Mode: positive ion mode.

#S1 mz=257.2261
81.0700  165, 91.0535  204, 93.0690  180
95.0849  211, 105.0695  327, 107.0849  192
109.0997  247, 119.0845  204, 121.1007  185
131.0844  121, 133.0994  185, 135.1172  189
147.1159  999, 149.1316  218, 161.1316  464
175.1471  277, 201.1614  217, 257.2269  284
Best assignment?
Ion formula C19H29+; adduct and structure open. Class: Steroids and steroid derivatives. Observed at 4.7 min.
Peak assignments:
- 81.0700 = C6H9+
- 91.0535 = C7H7+
- 93.0690 = C7H9+
- 95.0849 = C7H11+
- 105.0695 = C8H9+
- 107.0849 = C8H11+
- 109.0997 = C8H13+
- 119.0845 = C9H11+
- 121.1007 = C9H13+
- 131.0844 = C10H11+
- 147.1159 = C11H15+
- 149.1316 = C11H17+
- 161.1316 = C12H17+
- 175.1471 = C13H19+
- 257.2269 = C19H29+ precursor
Possible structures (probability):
- Androstane-3,17-diol, CC12CCC3C(CCC4CC(O)CCC43C)C1CCC2O as [M+H-2H2O]+ 0.17
- CC12CCCC1C1CC=C3CC(O)CCC3(C)C1CC2 as [M+H-H2O]+ 0.09
- CC12CCCC=C1CCC1C2CCC2(C)C(O)CCC12 as [M+H-H2O]+ 0.09
- none of these 0.65

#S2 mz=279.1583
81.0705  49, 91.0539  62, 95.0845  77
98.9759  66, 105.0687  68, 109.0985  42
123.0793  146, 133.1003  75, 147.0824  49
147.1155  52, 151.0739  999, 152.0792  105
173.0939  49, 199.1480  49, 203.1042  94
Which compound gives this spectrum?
Ion formula C16H23O4+; adduct and structure open. Observed at 5.4 min.
Peak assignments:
- 81.0705 = C6H9+
- 91.0539 = C7H7+
- 95.0845 = C7H11+
- 105.0687 = C8H9+
- 123.0793 = C8H11O+
- 133.1003 = C10H13+
- 147.1155 = C11H15+
- 151.0739 = C9H11O2+
- 199.1480 = C15H19+

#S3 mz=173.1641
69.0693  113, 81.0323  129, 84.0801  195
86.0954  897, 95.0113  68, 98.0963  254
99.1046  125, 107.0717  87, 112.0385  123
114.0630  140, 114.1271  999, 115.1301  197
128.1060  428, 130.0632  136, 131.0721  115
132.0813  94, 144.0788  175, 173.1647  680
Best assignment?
Ion formula C9H21N2O+; adduct and structure open. Observed at 0.4 min.
Peak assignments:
- 69.0693 = C5H9+
- 81.0323 = C5H5O+
- 84.0801 = C5H10N+
- 86.0954 = C5H12N+
- 98.0963 = C6H12N+
- 114.1271 = C7H16N+
- 128.1060 = C7H14NO+
- 173.1647 = C9H21N2O+ precursor

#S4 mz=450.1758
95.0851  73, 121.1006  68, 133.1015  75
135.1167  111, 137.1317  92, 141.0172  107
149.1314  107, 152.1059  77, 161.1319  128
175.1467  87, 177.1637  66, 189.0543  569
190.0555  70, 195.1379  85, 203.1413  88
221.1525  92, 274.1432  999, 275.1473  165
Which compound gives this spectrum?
C22H28NO9+; most likely C22H27NO9 as [M+H]+. No structure assigned. Observed at 3.9 min.
Peak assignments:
- 95.0851 = C7H11+
- 121.1006 = C9H13+
- 133.1015 = C10H13+
- 135.1167 = C10H15+
- 137.1317 = C10H17+
- 141.0172 = C6H5O4+
- 149.1314 = C11H17+
- 152.1059 = C9H14NO+
- 161.1319 = C12H17+
- 175.1467 = C13H19+
- 177.1637 = C13H21+
- 189.0543 = C11H9O3+
- 195.1379 = C12H19O2+
- 203.1413 = C14H19O+
- 221.1525 = C14H21O2+
- 274.1432 = C16H20NO3+
Possible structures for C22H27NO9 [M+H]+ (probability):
- O=C(O)C1OC(Oc2cc(C=CC=CC(=O)N3CCCCC3)ccc2O)C(O)C(O)C1O 0.19
- O=C(O)C1OC(Oc2ccc(C=CC=CC(=O)N3CCCCC3)cc2O)C(O)C(O)C1O (in silico) 0.07
- none of these 0.74

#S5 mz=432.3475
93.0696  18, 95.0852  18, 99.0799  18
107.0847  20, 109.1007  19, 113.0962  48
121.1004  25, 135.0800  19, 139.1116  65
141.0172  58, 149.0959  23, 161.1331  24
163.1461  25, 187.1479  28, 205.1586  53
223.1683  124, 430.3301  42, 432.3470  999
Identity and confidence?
Ion formula C27H46NO3+; adduct and structure open. Observed at 3.9 min.
Peak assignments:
- 93.0696 = C7H9+
- 95.0852 = C7H11+
- 99.0799 = C6H11O+
- 107.0847 = C8H11+
- 109.1007 = C8H13+
- 113.0962 = C7H13O+
- 121.1004 = C9H13+
- 135.0800 = C9H11O+
- 139.1116 = C9H15O+
- 149.0959 = C10H13O+
- 187.1479 = C14H19+
- 205.1586 = C14H21O+
- 223.1683 = C14H23O2+
- 432.3470 = C27H46NO3+ precursor

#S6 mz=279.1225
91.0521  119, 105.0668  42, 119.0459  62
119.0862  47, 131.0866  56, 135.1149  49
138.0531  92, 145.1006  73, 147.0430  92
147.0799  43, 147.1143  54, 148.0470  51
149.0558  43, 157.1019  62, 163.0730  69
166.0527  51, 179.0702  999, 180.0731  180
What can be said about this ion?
No annotation. Observed at 4.5 min.

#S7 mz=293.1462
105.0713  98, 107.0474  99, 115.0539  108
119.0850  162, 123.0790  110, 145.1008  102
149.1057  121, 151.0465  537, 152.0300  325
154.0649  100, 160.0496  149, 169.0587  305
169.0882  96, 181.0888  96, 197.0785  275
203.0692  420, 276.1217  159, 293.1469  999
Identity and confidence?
C13H22N2NaO4+; most likely C13H22N2O4 as [M+Na]+. No structure assigned. Observed at 3.4 min.
Peak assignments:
- 115.0539 = C9H7+
- 119.0850 = C9H11+
- 123.0790 = C8H11O+
- 145.1008 = C11H13+
- 149.1057 = C9H13N2+
- 151.0465 = C5H8N2NaO2+
- 152.0300 = C5H7NNaO3+
- 154.0649 = C11H8N+
- 160.0496 = C8H9NaO2+•
- 169.0882 = C12H11N+•
- 197.0785 = C8H14NaO4+
- 293.1469 = C13H22N2NaO4+ precursor

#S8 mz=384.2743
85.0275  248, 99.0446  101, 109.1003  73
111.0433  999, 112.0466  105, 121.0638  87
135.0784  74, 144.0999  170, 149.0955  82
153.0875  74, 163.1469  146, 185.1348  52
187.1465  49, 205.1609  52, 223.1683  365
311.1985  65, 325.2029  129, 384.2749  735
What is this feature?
Ion formula C21H38NO5+; adduct and structure open. Observed at 5.3 min.
Peak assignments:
- 85.0275 = C4H5O2+
- 99.0446 = C5H7O2+
- 109.1003 = C8H13+
- 111.0433 = C6H7O2+
- 121.0638 = C8H9O+
- 149.0955 = C10H13O+
- 163.1469 = C12H19+
- 187.1465 = C14H19+
- 223.1683 = C14H23O2+
- 384.2749 = C21H38NO5+ precursor

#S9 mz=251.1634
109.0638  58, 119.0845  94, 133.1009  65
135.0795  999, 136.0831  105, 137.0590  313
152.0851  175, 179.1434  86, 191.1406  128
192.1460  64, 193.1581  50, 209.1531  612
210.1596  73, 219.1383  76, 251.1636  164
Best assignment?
Ion formula C15H23O3+; adduct and structure open. Observed at 5.9 min.
Peak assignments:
- 109.0638 = C7H9O+
- 119.0845 = C9H11+
- 133.1009 = C10H13+
- 135.0795 = C9H11O+
- 137.0590 = C8H9O2+
- 193.1581 = C13H21O+
- 209.1531 = C13H21O2+
- 219.1383 = C14H19O2+
- 251.1636 = C15H23O3+ precursor

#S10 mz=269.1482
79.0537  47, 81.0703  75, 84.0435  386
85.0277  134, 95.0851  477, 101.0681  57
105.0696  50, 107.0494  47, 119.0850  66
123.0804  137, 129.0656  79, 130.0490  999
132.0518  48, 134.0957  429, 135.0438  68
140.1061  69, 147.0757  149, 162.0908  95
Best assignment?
C13H21N2O4+; most likely C13H20N2O4 as [M+H]+. No structure assigned. Observed at 3.1 min.
Peak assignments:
- 79.0537 = C6H7+
- 81.0703 = C6H9+
- 84.0435 = C4H6NO+
- 85.0277 = C4H5O2+
- 95.0851 = C7H11+
- 105.0696 = C8H9+
- 107.0494 = C7H7O+
- 119.0850 = C9H11+
- 123.0804 = C8H11O+
- 129.0656 = C5H9N2O2+
- 130.0490 = C5H8NO3+
- 134.0957 = C9H12N+
- 135.0438 = C8H7O2+
- 140.1061 = C8H14NO+
- 147.0757 = C5H11N2O3+
- 162.0908 = C10H12NO+

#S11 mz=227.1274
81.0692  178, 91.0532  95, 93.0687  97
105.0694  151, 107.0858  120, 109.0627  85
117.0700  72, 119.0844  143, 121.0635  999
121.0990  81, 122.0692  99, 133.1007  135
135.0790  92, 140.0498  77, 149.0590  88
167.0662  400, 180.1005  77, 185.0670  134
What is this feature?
Ion formula C12H19O4+; adduct and structure open. May be an in-source fragment. Observed at 3.6 min.
Peak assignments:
- 81.0692 = C6H9+
- 91.0532 = C7H7+
- 93.0687 = C7H9+
- 105.0694 = C8H9+
- 107.0858 = C8H11+
- 117.0700 = C9H9+
- 119.0844 = C9H11+
- 121.0635 = C8H9O+
- 133.1007 = C10H13+
- 135.0790 = C9H11O+
- 149.0590 = C9H9O2+

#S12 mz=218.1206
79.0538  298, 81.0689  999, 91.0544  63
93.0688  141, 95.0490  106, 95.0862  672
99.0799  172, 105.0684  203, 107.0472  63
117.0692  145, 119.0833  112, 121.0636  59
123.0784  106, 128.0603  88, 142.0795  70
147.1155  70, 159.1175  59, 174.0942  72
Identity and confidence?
Ion formula C10H20NO2S+; adduct and structure open. Observed at 3.1 min.
Peak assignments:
- 79.0538 = C6H7+
- 81.0689 = C6H9+
- 91.0544 = C7H7+
- 93.0688 = C7H9+
- 95.0490 = C6H7O+
- 99.0799 = C6H11O+
- 105.0684 = C8H9+
- 117.0692 = C9H9+
- 121.0636 = C8H9O+
- 174.0942 = C8H16NOS+

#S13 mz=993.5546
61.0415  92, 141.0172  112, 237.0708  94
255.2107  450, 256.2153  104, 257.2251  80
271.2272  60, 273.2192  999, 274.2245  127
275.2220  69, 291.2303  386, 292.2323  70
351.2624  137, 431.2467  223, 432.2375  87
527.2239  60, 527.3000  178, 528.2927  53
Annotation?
No confident match or formula. Observed at 4.8 min.

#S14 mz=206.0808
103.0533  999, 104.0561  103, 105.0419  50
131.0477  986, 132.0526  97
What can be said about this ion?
Ion formula C11H12NO3+; adduct and structure open. Class: Cinnamic acids and derivatives. Observed at 3.1 min.
Peak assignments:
- 103.0533 = C8H7+
- 131.0477 = C9H7O+

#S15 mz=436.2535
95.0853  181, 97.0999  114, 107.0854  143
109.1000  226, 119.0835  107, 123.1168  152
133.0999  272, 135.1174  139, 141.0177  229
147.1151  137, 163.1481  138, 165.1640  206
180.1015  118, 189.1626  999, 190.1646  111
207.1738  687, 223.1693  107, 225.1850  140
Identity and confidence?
C20H38NO9+; most likely C20H34O9 as [M+NH4]+. No structure assigned. Observed at 4.6 min.
Peak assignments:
- 95.0853 = C7H11+
- 97.0999 = C7H13+
- 107.0854 = C8H11+
- 109.1000 = C8H13+
- 123.1168 = C9H15+
- 133.0999 = C10H13+
- 141.0177 = C6H5O4+
- 147.1151 = C11H15+
- 163.1481 = C12H19+
- 165.1640 = C12H21+
- 180.1015 = C10H14NO2+
- 189.1626 = C14H21+
- 207.1738 = C14H23O+
- 223.1693 = C14H23O2+
- 225.1850 = C14H25O2+

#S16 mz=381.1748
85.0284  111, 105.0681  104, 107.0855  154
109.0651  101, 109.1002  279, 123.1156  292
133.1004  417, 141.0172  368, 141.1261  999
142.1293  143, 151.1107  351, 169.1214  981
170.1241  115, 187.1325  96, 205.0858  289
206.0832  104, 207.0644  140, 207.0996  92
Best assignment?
C16H29O10+; most likely C16H28O10 as [M+H]+. No structure assigned. Observed at 3.2 min.
Peak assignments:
- 85.0284 = C4H5O2+
- 107.0855 = C8H11+
- 109.0651 = C7H9O+
- 109.1002 = C8H13+
- 123.1156 = C9H15+
- 133.1004 = C10H13+
- 141.0172 = C6H5O4+
- 141.1261 = C9H17O+
- 151.1107 = C10H15O+
- 169.1214 = C10H17O2+
- 187.1325 = C10H19O3+
- 205.0858 = C12H13O3+
- 207.0644 = C11H11O4+
- 207.0996 = C12H15O3+

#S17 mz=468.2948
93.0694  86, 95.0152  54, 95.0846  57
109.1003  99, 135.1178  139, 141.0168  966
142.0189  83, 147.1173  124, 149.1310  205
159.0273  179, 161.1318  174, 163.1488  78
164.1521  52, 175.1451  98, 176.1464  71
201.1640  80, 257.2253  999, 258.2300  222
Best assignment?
C25H42NO7+; most likely C25H38O7 as [M+NH4]+. No structure assigned. Observed at 6.0 min.
Peak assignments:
- 93.0694 = C7H9+
- 95.0846 = C7H11+
- 109.1003 = C8H13+
- 141.0168 = C6H5O4+
- 149.1310 = C11H17+
- 159.0273 = C6H7O5+
- 161.1318 = C12H17+
- 201.1640 = C15H21+
- 257.2253 = C19H29+
Possible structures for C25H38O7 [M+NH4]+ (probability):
- CC12C=CCC1C1CCC3CC(OC4OC(C(=O)O)C(O)C(O)C4O)CCC3(C)C1CC2 0.25
- none of these 0.75

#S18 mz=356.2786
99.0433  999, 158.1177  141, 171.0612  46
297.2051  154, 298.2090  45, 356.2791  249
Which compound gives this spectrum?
Ion formula C20H38NO4+; adduct and structure open. Observed at 5.7 min.
Peak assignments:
- 99.0433 = C5H7O2+
- 158.1177 = C8H16NO2+
- 297.2051 = C17H29O4+
- 356.2791 = C20H38NO4+ precursor

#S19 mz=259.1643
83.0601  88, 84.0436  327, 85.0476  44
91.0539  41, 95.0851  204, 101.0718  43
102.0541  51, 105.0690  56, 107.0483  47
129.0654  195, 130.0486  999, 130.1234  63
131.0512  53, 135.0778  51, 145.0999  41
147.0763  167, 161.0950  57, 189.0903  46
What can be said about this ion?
C12H23N2O4+; most likely C12H22N2O4 as [M+H]+. No structure assigned. Class: Carboxylic acids and derivatives. Observed at 3.2 min.
Peak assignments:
- 83.0601 = C4H7N2+
- 84.0436 = C4H6NO+
- 91.0539 = C7H7+
- 95.0851 = C7H11+
- 102.0541 = C4H8NO2+
- 105.0690 = C8H9+
- 107.0483 = C7H7O+
- 129.0654 = C5H9N2O2+
- 130.0486 = C5H8NO3+
- 145.0999 = C11H13+
- 147.0763 = C5H11N2O3+
- 161.0950 = C11H13O+
Possible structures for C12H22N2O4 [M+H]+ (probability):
- Gln-C7:0, CCCCCCC(=O)NC(CCC(N)=O)C(=O)O 0.19
- 4-methylhexanoylglutamine, CCC(C)CCC(=O)NC(CCC(N)=O)C(=O)O 0.10
- CC(C)CCCC(=O)NC(CCC(N)=O)C(=O)O (in silico) 0.06
- none of these 0.65

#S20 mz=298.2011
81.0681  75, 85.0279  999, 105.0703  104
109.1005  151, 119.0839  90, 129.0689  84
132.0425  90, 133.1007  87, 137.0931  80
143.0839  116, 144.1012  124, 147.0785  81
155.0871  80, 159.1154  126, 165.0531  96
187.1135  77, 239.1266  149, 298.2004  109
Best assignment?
Level 3: CAR 9:2 | C16H27NO4 | [M+H]+. The chain is known only by its carbons and double bonds. Observed at 3.8 min.
Peak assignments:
- 85.0279 = C4H5O2+
- 105.0703 = C8H9+
- 109.1005 = C8H13+
- 119.0839 = C9H11+
- 129.0689 = C10H9+
- 133.1007 = C10H13+
- 143.0839 = C11H11+
- 144.1012 = C7H14NO2+
- 159.1154 = C12H15+
- 239.1266 = C13H19O4+
- 298.2004 = C16H28NO4+ precursor

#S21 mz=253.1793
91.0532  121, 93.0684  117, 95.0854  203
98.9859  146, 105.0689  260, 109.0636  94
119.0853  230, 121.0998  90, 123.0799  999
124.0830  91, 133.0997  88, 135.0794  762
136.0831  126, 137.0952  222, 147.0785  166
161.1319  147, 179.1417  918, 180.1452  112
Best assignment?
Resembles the [M+H]+ spectrum of 1,2-Dihydro-alpha-santonin (CC1=C2C3OC(=O)C(C)C3CCC2(C)CCC1=O, m/z 249.1485); the precursor differs by +H4. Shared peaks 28, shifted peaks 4. Ion C15H25O3+, neutral C15H24O3. The formula is firmer than the structure. Observed at 5.7 min.
Peak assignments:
- 91.0532 = C7H7+
- 93.0684 = C7H9+
- 95.0854 = C7H11+
- 105.0689 = C8H9+
- 109.0636 = C7H9O+
- 119.0853 = C9H11+
- 121.0998 = C9H13+
- 123.0799 = C8H11O+
- 133.0997 = C10H13+
- 135.0794 = C9H11O+
- 137.0952 = C9H13O+
- 161.1319 = C12H17+
- 179.1417 = C12H19O+

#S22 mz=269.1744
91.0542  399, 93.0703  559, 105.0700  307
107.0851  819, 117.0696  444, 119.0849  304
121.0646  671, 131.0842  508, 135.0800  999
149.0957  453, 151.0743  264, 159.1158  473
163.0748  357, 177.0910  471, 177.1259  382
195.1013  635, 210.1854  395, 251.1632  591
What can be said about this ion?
C15H25O4+; most likely C15H24O4 as [M+H]+. No structure assigned. Observed at 3.9 min.
Peak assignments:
- 91.0542 = C7H7+
- 93.0703 = C7H9+
- 105.0700 = C8H9+
- 107.0851 = C8H11+
- 117.0696 = C9H9+
- 119.0849 = C9H11+
- 121.0646 = C8H9O+
- 131.0842 = C10H11+
- 135.0800 = C9H11O+
- 149.0957 = C10H13O+
- 151.0743 = C9H11O2+
- 159.1158 = C12H15+
- 177.1259 = C12H17O+
- 195.1013 = C11H15O3+
- 251.1632 = C15H23O3+

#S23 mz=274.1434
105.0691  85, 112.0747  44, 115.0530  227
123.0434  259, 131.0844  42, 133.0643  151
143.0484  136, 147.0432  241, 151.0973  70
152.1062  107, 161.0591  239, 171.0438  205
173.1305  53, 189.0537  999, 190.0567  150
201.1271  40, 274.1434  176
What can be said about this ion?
Ion formula C16H20NO3+; adduct and structure open. Observed at 4.0 min.
Peak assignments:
- 105.0691 = C8H9+
- 112.0747 = C6H10NO+
- 115.0530 = C9H7+
- 123.0434 = C7H7O2+
- 131.0844 = C10H11+
- 133.0643 = C9H9O+
- 143.0484 = C10H7O+
- 147.0432 = C9H7O2+
- 152.1062 = C9H14NO+
- 161.0591 = C10H9O2+
- 171.0438 = C11H7O2+
- 173.1305 = C13H17+
- 189.0537 = C11H9O3+
- 201.1271 = C14H17O+
- 274.1434 = C16H20NO3+ precursor

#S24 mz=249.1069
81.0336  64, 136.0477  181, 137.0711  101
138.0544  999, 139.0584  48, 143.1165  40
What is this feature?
Ion formula C8H14N6NaO2+; adduct and structure open. Another ion of the same compound would help confirm this. Observed at 0.3 min.
Peak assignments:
- 136.0477 = C4H7N3NaO+

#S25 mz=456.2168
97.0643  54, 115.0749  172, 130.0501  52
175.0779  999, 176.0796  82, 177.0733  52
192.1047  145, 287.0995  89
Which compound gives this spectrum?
Unknown. Observed at 1.8 min.

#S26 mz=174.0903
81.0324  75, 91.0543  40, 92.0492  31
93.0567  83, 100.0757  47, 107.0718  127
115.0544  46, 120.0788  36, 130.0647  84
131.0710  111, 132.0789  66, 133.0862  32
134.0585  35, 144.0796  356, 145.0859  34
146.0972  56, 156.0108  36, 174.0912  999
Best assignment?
Ion formula C11H12NO+; adduct and structure open. Observed at 0.8 min.
Peak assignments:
- 81.0324 = C5H5O+
- 91.0543 = C7H7+
- 92.0492 = C6H6N+
- 93.0567 = C6H7N+•
- 107.0718 = C7H9N+•
- 115.0544 = C9H7+
- 130.0647 = C9H8N+
- 134.0585 = C8H8NO+
- 144.0796 = C10H10N+
- 174.0912 = C11H12NO+ precursor
Possible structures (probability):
- C[n+]1cccc(Cc2ccco2)c1 as [M]+ (in silico) 0.06
- 5-(furan-2-ylmethyl)-2-methylpyridine, Cc1ccc(Cc2ccco2)cn1 as [M+H]+ 0.04
- none of these 0.90

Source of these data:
Source: Homo sapiens
MS platform: maXis
Run details: treatment: storage in freezer for 3 months; material: urine
Dataset: Urine Storage Study 5.16.22
